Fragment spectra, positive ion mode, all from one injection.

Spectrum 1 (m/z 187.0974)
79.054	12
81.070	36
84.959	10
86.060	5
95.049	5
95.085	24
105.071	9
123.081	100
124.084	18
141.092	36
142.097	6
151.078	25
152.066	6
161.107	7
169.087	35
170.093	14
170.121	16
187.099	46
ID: Ion C9H15O4+, likely [M+H]+ of C9H14O4; structure open. Confidence 0.93. tR 171 s.
Possible structures for C9H14O4 [M+H]+ (probability): 3-(7-oxooxepan-2-yl)propanoic acid, O=C(O)CCC1CCCCC(=O)O1 (0.06); none of these (0.94)
Peaks: 79.054 C6H7+; 81.070 C6H9+; 95.049 C6H7O+; 95.085 C7H11+; 123.081 C8H11O+; 141.092 C8H13O2+; 169.087 C9H13O3+; 187.099 C9H15O4+ (precursor)

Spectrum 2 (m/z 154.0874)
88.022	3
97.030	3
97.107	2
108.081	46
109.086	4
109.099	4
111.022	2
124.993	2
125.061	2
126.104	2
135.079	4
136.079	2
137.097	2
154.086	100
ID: The ion is C8H12NO2+. Confidence 0.92. tR 185 s.
Possible structures for C8H11NO2 [M+H]+ (probability): 3-propylidene-Delta1-pyrroline-5-carboxylic acid, CCC=C1C=NC(C(=O)O)C1 (0.14); none of these (0.86)
Peaks: 108.081 C7H10N+; 125.061 C7H9O2+; 154.086 C8H12NO2+ (precursor)

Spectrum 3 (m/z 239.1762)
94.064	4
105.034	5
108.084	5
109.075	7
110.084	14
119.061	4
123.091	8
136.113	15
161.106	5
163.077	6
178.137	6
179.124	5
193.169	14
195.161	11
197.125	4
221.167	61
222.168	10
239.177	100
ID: The ion is C13H23N2O2+. Confidence 0.91. tR 171 s.
Peaks: 105.034 C7H5O+; 119.061 C7H7N2+; 136.113 C9H14N+; 178.137 C12H18O+•; 221.167 C13H21N2O+; 239.177 C13H23N2O2+ (precursor)

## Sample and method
Organism: Homo sapiens
Mass spectrometer: maXis
Run details: cesarean delivery: No; material: stool; clinical group: rotavirus vaccine responder; extract: 90% ethanol; treatment: antibiotic use: <1 month
Project: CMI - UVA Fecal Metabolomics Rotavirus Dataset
